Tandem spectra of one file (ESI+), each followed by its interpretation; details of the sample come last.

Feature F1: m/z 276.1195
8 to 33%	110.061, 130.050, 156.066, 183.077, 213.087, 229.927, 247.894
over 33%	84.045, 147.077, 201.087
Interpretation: Composition C10H18N3O6+; not identified further. Likely class: Carboxylic acids and derivatives. Confidence 1.00. It comes off at 1.1 min.
Peaks: 84.045 = C4H6NO+ loss of C6H12N2O5; 110.061 = C6H8NO+ loss of C4H10N2O5; 130.050 = C5H8NO3+ loss of C5H10N2O3; 147.077 = C5H11N2O3+ loss of C5H7NO3; 156.066 = C7H10NO3+ loss of C3H8N2O3; 183.077 = C8H11N2O3+ loss of C2H7NO3; 201.087 = C8H13N2O4+ loss of C2H5NO2; 213.087 = C9H13N2O4+ loss of CH5NO2

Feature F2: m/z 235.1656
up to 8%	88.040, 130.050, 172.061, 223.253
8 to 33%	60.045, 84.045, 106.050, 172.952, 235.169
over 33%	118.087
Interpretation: Composition C10H23N2O4+; not identified further. Confidence 0.96. It comes off at 1.1 min.
Peaks: 60.045 = C2H6NO+ loss of C8H17NO3; 84.045 = C4H6NO+ loss of C6H17NO3; 88.040 = C3H6NO2+ loss of C7H17NO2; 106.050 = C3H8NO3+ loss of C7H15NO; 118.087 = C5H12NO2+ loss of C5H11NO2

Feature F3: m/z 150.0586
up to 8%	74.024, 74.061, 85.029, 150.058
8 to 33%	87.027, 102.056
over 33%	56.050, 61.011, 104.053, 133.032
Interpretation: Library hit: Methionine; C5H11NO2S; [M+H]+; CSCCC(N)C(=O)O. Class: Carboxylic acids and derivatives. It comes off at 1.2 min.
Peaks: 56.050 = C3H6N+ loss of C2H6O2S; 61.011 = C2H5S+ loss of C3H7NO2; 74.024 = C2H4NO2+ loss of C3H8S; 74.061 = C3H8NO+ loss of C2H4OS; 85.029 = C4H5O2+ loss of CH7NS; 87.027 = C4H7S+ loss of CH5NO2; 102.056 = C4H8NO2+ loss of CH4S; 104.053 = C4H10NS+ loss of CH2O2; 133.032 = C5H9O2S+ loss of NH3; 150.058 = C5H12NO2S+ precursor

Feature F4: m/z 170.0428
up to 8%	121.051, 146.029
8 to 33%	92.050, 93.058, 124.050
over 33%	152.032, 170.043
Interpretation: C5H9NO4, seen as [M+Na]+; assigned to glutamic acid, NC(CCC(=O)O)C(=O)O. Likely class: Carboxylic acids and derivatives. Confidence 0.90. It comes off at 1.0 min.
Chance of each structure for C5H9NO4 [M+Na]+: glutamic acid, NC(CCC(=O)O)C(=O)O, p=0.90; none of these, p=0.10
Peaks: 121.051 = C4H9O4+ loss of CNNa; 152.032 = C5H7NNaO3+ loss of H2O; 170.043 = C5H9NNaO4+ precursor

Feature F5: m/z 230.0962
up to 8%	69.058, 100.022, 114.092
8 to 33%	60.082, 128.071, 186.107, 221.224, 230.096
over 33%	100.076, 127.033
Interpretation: Composition C9H16N3O2S+; not identified further. Likely class: Carboxylic acids and derivatives. Confidence 1.00. It comes off at 1.1 min.
Peaks: 60.082 = C3H10N+ loss of C6H6N2O2S; 100.076 = C5H10NO+ loss of C4H6N2OS; 114.092 = C6H12NO+ loss of C3H4N2OS; 127.033 = C5H7N2S+ loss of C4H9NO2; 128.071 = C6H10NO2+ loss of C3H6N2S; 186.107 = C8H16N3S+ loss of CO2; 230.096 = C9H16N3O2S+ precursor

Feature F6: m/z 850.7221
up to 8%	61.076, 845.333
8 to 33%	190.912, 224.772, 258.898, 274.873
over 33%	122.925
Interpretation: No annotation. It comes off at 0.9 min.

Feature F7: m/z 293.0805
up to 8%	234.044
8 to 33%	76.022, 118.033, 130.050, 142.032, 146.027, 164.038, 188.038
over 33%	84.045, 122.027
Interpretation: Ion C10H17N2O6S+, likely [M+H]+ of C10H16N2O6S; structure open. Likely class: Carboxylic acids and derivatives. Confidence 0.99. It comes off at 1.3 min.
Chance of each structure for C10H16N2O6S [M+H]+: CC(=O)N(C(=O)CCC(N)C(=O)O)C(CS)C(=O)O, p=0.21; CC(=O)SCC(NC(=O)CCC(N)C(=O)O)C(=O)O, p=0.04; CC(=O)NC(CSC(=O)CCC(N)C(=O)O)C(=O)O (in silico), p=0.03; CC(=O)NC(CCC(=O)NC(CS)C(=O)O)C(=O)O (in silico), p=0.03; none of these, p=0.69
Peaks: 76.022 = C2H6NS+; 84.045 = C4H6NO+; 118.033 = C4H8NOS+ loss of C6H9NO5; 122.027 = C3H8NO2S+ loss of C7H9NO4; 130.050 = C5H8NO3+ loss of C5H9NO3S; 142.032 = C6H8NOS+ loss of C4H9NO5; 146.027 = C5H8NO2S+ loss of C5H9NO4; 164.038 = C5H10NO3S+ loss of C5H7NO3; 188.038 = C7H10NO3S+ loss of C3H7NO3; 234.044 = C8H12NO5S+ loss of C2H5NO

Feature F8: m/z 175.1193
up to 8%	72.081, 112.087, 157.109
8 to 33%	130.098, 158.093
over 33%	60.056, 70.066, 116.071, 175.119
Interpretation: Level 2: Arginine | C6H14N4O2 | [M+H]+ | N=C(N)NCCCC(N)C(=O)O. It comes off at 1.0 min.
Peaks: 70.066 = C4H8N+ loss of C2H7N3O2; 72.081 = C4H10N+ loss of C2H5N3O2; 112.087 = C5H10N3+ loss of CH5NO2; 116.071 = C5H10NO2+ from *CCCC(N)C(=O)O; 130.098 = C5H12N3O+ loss of CH3NO; 157.109 = C6H13N4O+ loss of H2O; 158.093 = C6H12N3O2+ loss of NH3; 175.119 = C6H15N4O2+ precursor

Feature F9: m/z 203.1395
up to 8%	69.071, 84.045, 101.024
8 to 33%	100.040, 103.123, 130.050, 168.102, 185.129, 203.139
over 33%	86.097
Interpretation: Level 3: related to the [M+H]+ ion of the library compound, NCCCCNC(=O)CCC(=O)O, with +CH2 (+14.0157 Da). Likely C9H18N2O3, observed as [M+H]+. The link is tentative. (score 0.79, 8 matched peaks). It comes off at 1.2 min.
Peaks: 69.071 = C5H9+ loss of C4H10N2O3; 84.045 = C4H6NO+ loss of C5H13NO2; 86.097 = C5H12N+ loss of C4H7NO3; 100.040 = C4H6NO2+ loss of C5H13NO; 101.024 = C4H5O3+ loss of C5H14N2; 168.102 = C9H14NO2+ loss of H2O + NH3; 203.139 = C9H19N2O3+ precursor

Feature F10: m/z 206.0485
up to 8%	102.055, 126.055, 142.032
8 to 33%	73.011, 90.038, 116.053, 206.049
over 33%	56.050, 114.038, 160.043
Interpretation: Ion C7H12NO4S+, likely [M+H]+ of C7H11NO4S; structure open. Likely class: Carboxylic acids and derivatives. Confidence 0.98. It comes off at 1.1 min.
Chance of each structure for C7H11NO4S [M+H]+: CC1(C(=O)O)NC(C(=O)O)CCS1 (in silico), p=0.16; 1,4-thiazepane-3,5-dicarboxylic acid, O=C(O)C1CCSCC(C(=O)O)N1, p=0.16; 2-ethyl-1,3-thiazolidine-2,4-dicarboxylic acid, CCC1(C(=O)O)NC(C(=O)O)CS1, p=0.04; none of these, p=0.64
Peaks: 56.050 = C3H6N+ loss of C4H6O4S; 73.011 = C3H5S+ loss of C4H7NO4; 90.038 = C3H8NS+ loss of C4H4O4; 102.055 = C4H8NO2+ loss of C3H4O2S; 114.038 = C5H8NS+ loss of C2H4O4; 116.053 = C5H10NS+ loss of C2H2O4; 126.055 = C6H8NO2+ loss of CH4O2S; 142.032 = C6H8NOS+ loss of CH2O2 + H2O; 160.043 = C6H10NO2S+ loss of CH2O2; 206.049 = C7H12NO4S+ precursor

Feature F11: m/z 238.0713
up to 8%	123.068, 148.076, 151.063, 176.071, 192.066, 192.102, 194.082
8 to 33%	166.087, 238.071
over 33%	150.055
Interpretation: Ion C11H12NO5+, likely [M+H]+ of C11H11NO5; structure open. Confidence 0.86. It comes off at 1.2 min.
Peaks: 148.076 = C9H10NO+ loss of C2H2O4; 150.055 = C8H8NO2+ loss of C3H4O3; 166.087 = C9H12NO2+ loss of C2O3; 176.071 = C10H10NO2+ loss of CH2O3; 192.066 = C10H10NO3+ loss of CH2O2; 194.082 = C10H12NO3+ loss of CO2; 238.071 = C11H12NO5+ precursor

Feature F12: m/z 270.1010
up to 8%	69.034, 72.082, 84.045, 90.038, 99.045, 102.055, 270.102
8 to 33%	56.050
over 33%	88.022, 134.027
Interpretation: Ion C9H20NO6S+, likely [M+H]+ of C9H19NO6S; structure open. Likely class: Carboxylic acids and derivatives. Confidence 0.99. It comes off at 1.0 min.
Chance of each structure for C9H19NO6S [M+H]+: NC(CCSCC(O)C(O)C(O)CO)C(=O)O (in silico), p=0.18; none of these, p=0.82
Peaks: 56.050 = C3H6N+; 72.082 = C4H10N+ loss of C5H10O6S; 88.022 = C3H6NS+ loss of C6H14O6; 99.045 = C5H7O2+ loss of C4H13NO4S; 102.055 = C4H8NO2+ loss of C5H12O4S; 134.027 = C4H8NO2S+ loss of C5H12O4; 270.102 = C9H20NO6S+ precursor

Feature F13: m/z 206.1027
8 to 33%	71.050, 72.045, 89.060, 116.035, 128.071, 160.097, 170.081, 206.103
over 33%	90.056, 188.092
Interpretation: Ion C8H16NO5+, likely [M+H]+ of C8H15NO5; structure open. Likely class: Carboxylic acids and derivatives. Confidence 1.00. It comes off at 1.2 min.
Chance of each structure for C8H15NO5 [M+H]+: 3-[(2,3-dihydroxy-3-methylbutanoyl)amino]propanoic acid, CC(C)(O)C(O)C(=O)NCCC(=O)O, p=0.12; 3-[(2,4-dihydroxy-3-methylbutanoyl)amino]propanoic acid, CC(CO)C(O)C(=O)NCCC(=O)O, p=0.05; none of these, p=0.83
Peaks: 71.050 = C4H7O+ loss of C4H9NO4; 72.045 = C3H6NO+ loss of C5H10O4; 89.060 = C4H9O2+ loss of C4H7NO3; 90.056 = C3H8NO2+ loss of C5H8O3; 116.035 = C4H6NO3+ loss of C4H10O2; 128.071 = C6H10NO2+ loss of C2H6O3; 160.097 = C7H14NO3+ loss of CH2O2; 170.081 = C8H12NO3+ loss of 2 H2O; 188.092 = C8H14NO4+ loss of H2O; 206.103 = C8H16NO5+ precursor

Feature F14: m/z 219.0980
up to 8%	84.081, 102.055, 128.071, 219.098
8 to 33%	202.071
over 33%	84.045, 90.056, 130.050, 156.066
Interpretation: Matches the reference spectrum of Gamma-Glutamylalanine. Formula C8H14N2O5, ion [M+H]+, structure CC(NC(=O)CCC(N)C(=O)O)C(=O)O. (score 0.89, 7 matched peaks). It comes off at 1.1 min.
Peaks: 84.045 = C4H6NO+ loss of C4H9NO4; 90.056 = C3H8NO2+ loss of C5H7NO3; 102.055 = C4H8NO2+ from *CCC(N)C(=O)O; 128.071 = C6H10NO2+ loss of C2H5NO3; 130.050 = C5H8NO3+ loss of C3H7NO2; 156.066 = C7H10NO3+ loss of CH5NO2; 202.071 = C8H12NO5+ loss of NH3; 219.098 = C8H15N2O5+ precursor

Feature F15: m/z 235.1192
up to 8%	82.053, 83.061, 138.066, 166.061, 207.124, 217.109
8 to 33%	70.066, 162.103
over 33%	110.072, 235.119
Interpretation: Putatively Cyclo(his-pro) (C11H14N4O2, [M+H]+): O=C1NC(Cc2cnc[nH]2)C(=O)N2CCCC12. It comes off at 1.2 min.
Peaks: 70.066 = C4H8N+ loss of C7H7N3O2; 110.072 = C5H8N3+ loss of C6H7NO2; 138.066 = C6H8N3O+ loss of C5H7NO; 162.103 = C9H12N3+ loss of C2H3NO2; 166.061 = C7H8N3O2+ loss of C4H7N; 207.124 = C10H15N4O+ loss of CO; 217.109 = C11H13N4O+ loss of H2O; 235.119 = C11H15N4O2+ precursor

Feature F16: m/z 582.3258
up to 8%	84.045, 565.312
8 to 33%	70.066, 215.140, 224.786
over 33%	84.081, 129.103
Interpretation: Ion C26H44N7O8+, likely [M+H]+ of C26H43N7O8; structure open. Likely class: Polypeptides. Confidence 0.93. It comes off at 1.4 min.
Chance of each structure for C26H43N7O8 [M+H]+: CC(C)C(NC(=O)C1CCCN1C(=O)C(CCCCN)NC(=O)C(CCC(N)=O)NC(=O)C1CCC(=O)N1)C(=O)O (in silico), p=0.21; none of these, p=0.79
Peaks: 70.066 = C4H8N+; 84.045 = C4H6NO+; 84.081 = C5H10N+; 129.103 = C6H13N2O+; 215.140 = C10H19N2O3+

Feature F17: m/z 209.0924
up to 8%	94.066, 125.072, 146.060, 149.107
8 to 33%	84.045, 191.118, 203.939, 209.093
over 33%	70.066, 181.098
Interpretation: Composition C10H13N2O3+; not identified further. Likely class: Carboxylic acids and derivatives. Confidence 1.00. It comes off at 1.5 min.
Chance of each structure: 1,7-diazatricyclo[7.3.0.03,7]dodecane-2,6,8-trione, O=C1C2CCC(=O)N2C(=O)C2CCCN12 as [M+H]+, p=0.21; Cyclo(Pro-Glu), O=C(O)CCC1NC(=O)C2CCCN2C1=O as [M+H-H2O]+, p=0.10; PyroGlu-Pro, O=C1CCC(C(=O)N2CCCC2C(=O)O)N1 as [M+H-H2O]+, p=0.06; none of these, p=0.63
Peaks: 70.066 = C4H8N+ loss of C6H5NO3; 84.045 = C4H6NO+ loss of C6H7NO2; 94.066 = C6H8N+ loss of C4H5NO3; 125.072 = C6H9N2O+ loss of C4H4O2; 181.098 = C9H13N2O2+ loss of CO; 209.093 = C10H13N2O3+ precursor

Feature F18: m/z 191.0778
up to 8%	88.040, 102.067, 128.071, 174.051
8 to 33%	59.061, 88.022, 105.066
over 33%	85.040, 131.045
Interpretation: Ion C5H11N4O4+, likely [M+H]+ of C5H10N4O4; structure open. Likely class: Carboxylic acids and derivatives. Confidence 0.94. It comes off at 1.1 min.
Chance of each structure for C5H10N4O4 [M+H]+: 2,3-bis(carbamoylamino)propanoic acid, NC(=O)NCC(NC(N)=O)C(=O)O (in silico), p=0.11; NC(=O)NC(=O)NCC(N)C(=O)O (in silico), p=0.09; none of these, p=0.80
Peaks: 59.061 = C2H7N2+ loss of C3H4N2O4; 85.040 = C3H5N2O+ loss of C2H6N2O3; 102.067 = C3H8N3O+ loss of C2H3NO3; 105.066 = C3H9N2O2+ loss of C2H2N2O2; 131.045 = C4H7N2O3+ loss of CH4N2O; 174.051 = C5H8N3O4+ loss of NH3

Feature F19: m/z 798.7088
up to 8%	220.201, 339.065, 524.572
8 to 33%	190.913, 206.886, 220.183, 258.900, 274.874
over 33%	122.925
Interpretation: Unassigned. It comes off at 0.9 min.

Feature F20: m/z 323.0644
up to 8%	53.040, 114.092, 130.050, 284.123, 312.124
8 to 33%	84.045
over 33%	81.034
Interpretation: Ion C10H16N2O8P+, likely [M+H]+ of C10H15N2O8P; structure open. Likely class: Pyrimidine nucleotides. Confidence 0.95. It comes off at 1.3 min.
Chance of each structure for C10H15N2O8P [M+H]+: Thymidine 5'-monophosphate, Cc1cn(C2CC(O)C(COP(=O)(O)O)O2)c(=O)nc1O, p=0.16; none of these, p=0.84
Peaks: 81.034 = C5H5O+; 84.045 = C4H6NO+; 114.092 = C6H12NO+; 130.050 = C5H8NO3+ loss of C5H8NO5P

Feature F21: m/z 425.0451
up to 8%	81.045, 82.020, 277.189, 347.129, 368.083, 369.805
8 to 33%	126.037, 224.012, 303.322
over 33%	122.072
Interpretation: Composition C12H19N4O7P2S+; not identified further. Likely class: Diazines. Confidence 1.00. It comes off at 1.1 min.
Chance of each structure for C12H18N4O7P2S [M+H]+: Thiamine pyrophosphate, Cc1ncc(C[n+]2csc(CCOP(=O)([O-])OP(=O)(O)O)c2C)c(N)n1, p=0.30; none of these, p=0.70
Peaks: 81.045 = C4H5N2+; 122.072 = C6H8N3+; 126.037 = C6H8NS+

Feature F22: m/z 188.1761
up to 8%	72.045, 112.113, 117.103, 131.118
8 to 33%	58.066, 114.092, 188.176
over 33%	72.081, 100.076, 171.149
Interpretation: C9H21N3O, seen as [M+H]+. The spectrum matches N1-Acetylspermidine, CC(=O)NCCCNCCCCN (MSI level 2). Compound class: Organic acids and derivatives > Carboximidic acids and derivatives. It comes off at 0.9 min.
Peaks: 58.066 = C3H8N+ loss of C6H14N2O; 72.045 = C3H6NO+ loss of C6H16N2; 72.081 = C4H10N+ from *CCCCN; 100.076 = C5H10NO+ from *CCCNC(C)=O; 112.113 = C7H14N+ loss of C2H8N2O; 114.092 = C6H12NO+ loss of C3H10N2; 117.103 = C5H13N2O+ from *NCCCNC(C)=O; 131.118 = C6H15N2O+ from *CNCCCNC(C)=O; 171.149 = C9H19N2O+ loss of NH3; 188.176 = C9H22N3O+ precursor

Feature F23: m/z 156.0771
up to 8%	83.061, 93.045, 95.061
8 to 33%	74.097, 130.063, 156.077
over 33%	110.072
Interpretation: [M+H]+ of histidine (C6H9N3O2); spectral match. NC(Cc1c[nH]cn1)C(=O)O. Class: Carboxylic acids and derivatives. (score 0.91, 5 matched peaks). It comes off at 0.9 min.
Peaks: 83.061 = C4H7N2+ from *Cc1c[nH]cn1; 93.045 = C5H5N2+ loss of CH5NO2; 95.061 = C5H7N2+ loss of CH3NO2; 110.072 = C5H8N3+ histidine immonium; 156.077 = C6H10N3O2+ precursor

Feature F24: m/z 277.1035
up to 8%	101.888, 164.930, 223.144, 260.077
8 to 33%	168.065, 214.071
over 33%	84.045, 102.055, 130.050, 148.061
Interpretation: [M+H]+ of .gamma.-Glutamyl-L-glutamic Acid (C10H16N2O7); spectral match. NC(CCC(=O)NC(CCC(=O)O)C(=O)O)C(=O)O. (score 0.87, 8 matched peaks). It comes off at 1.1 min.
Peaks: 84.045 = C4H6NO+ loss of C6H11NO6; 102.055 = C4H8NO2+ from *CCC(N)C(=O)O; 130.050 = C5H8NO3+ from *C(=O)CCC(N)C(=O)O; 148.061 = C5H10NO4+ from *NC(CCC(=O)O)C(=O)O; 214.071 = C9H12NO5+ loss of CH5NO2; 260.077 = C10H14NO7+ loss of NH3

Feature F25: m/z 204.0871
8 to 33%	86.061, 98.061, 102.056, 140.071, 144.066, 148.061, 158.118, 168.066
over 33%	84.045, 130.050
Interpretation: Composition C8H14NO5+; not identified further. Likely class: Carboxylic acids and derivatives. Confidence 1.00. It comes off at 1.5 min.
Peaks: 84.045 = C4H6NO+ loss of C4H8O4; 86.061 = C4H8NO+ loss of C4H6O4; 98.061 = C5H8NO+ loss of C3H6O4; 102.056 = C4H8NO2+ loss of C4H6O3; 130.050 = C5H8NO3+ loss of C3H6O2; 140.071 = C7H10NO2+ loss of CH2O2 + H2O; 144.066 = C6H10NO3+ loss of C2H4O2; 148.061 = C5H10NO4+ loss of C3H4O; 168.066 = C8H10NO3+ loss of 2 H2O

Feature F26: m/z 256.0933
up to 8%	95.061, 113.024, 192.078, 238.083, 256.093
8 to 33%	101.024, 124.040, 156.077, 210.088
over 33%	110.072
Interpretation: Ion C10H14N3O5+, likely [M+H]+ of C10H13N3O5; structure open. Likely class: Carboxylic acids and derivatives. Confidence 1.00. It comes off at 1.0 min.
Chance of each structure for C10H13N3O5 [M+H]+: O=C(O)CCC(=O)NC(Cc1cnc[nH]1)C(=O)O (in silico), p=0.10; none of these, p=0.90
Peaks: 101.024 = C4H5O3+ loss of C6H9N3O2; 110.072 = C5H8N3+ loss of C5H6O5; 124.040 = C6H6NO2+ loss of C4H8N2O3; 156.077 = C6H10N3O2+ loss of C4H4O3; 192.078 = C9H10N3O2+ loss of CH2O2 + H2O; 210.088 = C9H12N3O3+ loss of CH2O2; 238.083 = C10H12N3O4+ loss of H2O; 256.093 = C10H14N3O5+ precursor

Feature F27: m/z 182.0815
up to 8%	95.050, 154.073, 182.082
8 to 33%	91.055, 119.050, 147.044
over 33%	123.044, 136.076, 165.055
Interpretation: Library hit: Tyrosine; C9H11NO3; [M+H]+; NC(Cc1ccc(O)cc1)C(=O)O. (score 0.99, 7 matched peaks). It comes off at 1.2 min.
Peaks: 91.055 = C7H7+ loss of C2H5NO3; 95.050 = C6H7O+ loss of C3H5NO2; 119.050 = C8H7O+ loss of CH5NO2; 123.044 = C7H7O2+ loss of C2H5NO; 136.076 = C8H10NO+ loss of CH2O2; 147.044 = C9H7O2+ loss of H2O + NH3; 165.055 = C9H9O3+ loss of NH3; 182.082 = C9H12NO3+ precursor

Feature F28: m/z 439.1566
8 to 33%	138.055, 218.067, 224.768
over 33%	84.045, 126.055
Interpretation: Ion C16H27N2O12+, likely [M+H]+ of C16H26N2O12; structure open. Confidence 0.97. It comes off at 1.1 min.
Peaks: 84.045 = C4H6NO+; 126.055 = C6H8NO2+; 138.055 = C7H8NO2+; 218.067 = C8H12NO6+

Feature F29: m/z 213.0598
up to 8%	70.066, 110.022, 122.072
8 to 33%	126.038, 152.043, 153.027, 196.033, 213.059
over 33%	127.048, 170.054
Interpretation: Ion C5H10N4NaO4+, likely [M+Na]+ of C5H10N4O4; structure open. Likely class: Carboxylic acids and derivatives. Confidence 0.99. It comes off at 1.0 min.
Chance of each structure for C5H10N4O4 [M+Na]+: 2,3-bis(carbamoylamino)propanoic acid, NC(=O)NCC(NC(N)=O)C(=O)O (in silico), p=0.15; NC(=O)N(CC(N)C(=O)O)C(N)=O (in silico), p=0.07; none of these, p=0.78
Peaks: 70.066 = C4H8N+ loss of CH2N3NaO4; 110.022 = C3H5NNaO2+ loss of C2H5N3O2; 127.048 = C3H8N2NaO2+ loss of C2H2N2O2; 152.043 = C4H7N3NaO2+ loss of CH3NO2; 153.027 = C4H6N2NaO3+ loss of CH4N2O; 170.054 = C4H9N3NaO3+ loss of HNCO; 196.033 = C5H7N3NaO4+ loss of NH3; 213.059 = C5H10N4NaO4+ precursor

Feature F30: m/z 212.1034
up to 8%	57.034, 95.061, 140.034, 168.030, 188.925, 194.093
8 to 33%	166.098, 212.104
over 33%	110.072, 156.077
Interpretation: Ion C9H14N3O3+, likely [M+H]+ of C9H13N3O3; structure open. Likely class: Carboxylic acids and derivatives. Confidence 0.97. It comes off at 1.1 min.
Peaks: 95.061 = C5H7N2+ loss of C4H7NO3; 110.072 = C5H8N3+ loss of C4H6O3; 156.077 = C6H10N3O2+ loss of C3H4O; 166.098 = C8H12N3O+ loss of CH2O2; 212.104 = C9H14N3O3+ precursor

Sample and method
Organism: Escherichia coli
Instrument: Q Exactive HF
Sample metadata: genotype: cutA knockout; treatment: CutA protein flow injection; extract: 80% methanol
Data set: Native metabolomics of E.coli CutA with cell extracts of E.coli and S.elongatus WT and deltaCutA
